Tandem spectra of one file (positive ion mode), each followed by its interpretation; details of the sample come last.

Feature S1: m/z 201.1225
201.1237, 58 <C9H17N2O3+ precursor>; 184.0946, 16; 183.1217, 18; 173.0917, 17 <C7H13N2O3+ loss of C2H4>; 158.1150, 79; 156.1431, 21; 141.0973, 16; 140.1068, 100 <C8H14NO+ loss of CH3NO2>; 123.0769, 17 <C3H11N2O3+ loss of C6H6>; 95.0855, 35 <C7H11+ loss of C2H6N2O3>
Which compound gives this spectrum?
Likely formula C9H16N2O3 ([M+H]+, ion C9H17N2O3+). Elutes at 2.1 min.
Candidates for C9H16N2O3 [M+H]+, with the chance of each: 0.07 O=C1CC(CCCCCO)NC(=O)N1 (in silico); 0.04 4-[(carbamoylamino)methyl]cyclohexane-1-carboxylic acid, NC(=O)NCC1CCC(C(=O)O)CC1; 0.89 not listed

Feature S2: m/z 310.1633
310.1665, 87 <C16H24NO5+ precursor>; 293.1412, 4; 291.1882, 5; 273.1549, 6; 270.0949, 8; 265.2462, 5; 254.8796, 4; 252.0937, 32; 251.0921, 100 <C13H15O5+ loss of C3H9N>; 249.1078, 13; 249.0664, 9; 245.2210, 7; 208.0683, 7; 207.0646, 9 <C11H11O4+ loss of C5H13NO>; 179.1161, 5; 175.0331, 7; 173.0152, 11; 139.0356, 7; 130.1222, 6 <C7H16NO+ loss of C9H8O4>
Identity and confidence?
The ion is C16H24NO5+. Likely class: Cinnamic acids and derivatives. Elutes at 2.4 min.

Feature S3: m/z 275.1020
275.1024, 100 <C14H15N2O4+ precursor>; 258.0780, 5; 240.0643, 6 <C14H10NO3+ loss of H2O + NH3>; 231.1114, 15 <C13H15N2O2+ loss of CO2>; 229.0948, 9; 214.0933, 4; 212.0688, 3 <C13H10NO2+ loss of CH5NO2>; 203.0901, 7; 202.0852, 72 <C12H12NO2+ loss of C2H3NO2>; 194.0608, 3 <C13H8NO+ loss of CH7NO3>; 188.0711, 7 <C11H10NO2+ loss of C3H5NO2>; 184.0766, 19 <C12H10NO+ loss of C2H5NO3>; 168.0793, 6 <C12H10N+ loss of C2H5NO4>; 160.0936, 7; 160.0640, 4; 159.0914, 50 <C10H11N2+ loss of C4H4O4>; 156.0793, 7 <C11H10N+ loss of C3H5NO4>; 130.0637, 5 <C9H8N+ loss of C5H7NO4>
Annotation?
Likely formula C14H14N2O4 ([M+H]+, ion C14H15N2O4+). Elutes at 2.4 min.
Candidates for C14H14N2O4 [M+H]+, with the chance of each: 0.31 CC1(C(=O)O)NC(C(=O)O)Cc2c1[nH]c1ccccc21; 0.09 O=C(O)CC1NC(C(=O)O)Cc2c1[nH]c1ccccc21 (in silico); 0.03 3-(1H-indol-3-yl)-2-(2-oxopropanoylamino)propanoic acid, CC(=O)C(=O)NC(Cc1c[nH]c2ccccc12)C(=O)O (in silico); 0.57 not listed

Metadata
Source: Homo sapiens
MS platform: maXis
Preparation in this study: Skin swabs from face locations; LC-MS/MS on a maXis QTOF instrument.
Time: day 14, 84 hours after use
Material: facial skin swab
Treatment: Colgate facial cleanser
Data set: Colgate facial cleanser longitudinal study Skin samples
Keywords: Facial cleanser, skin, temporal
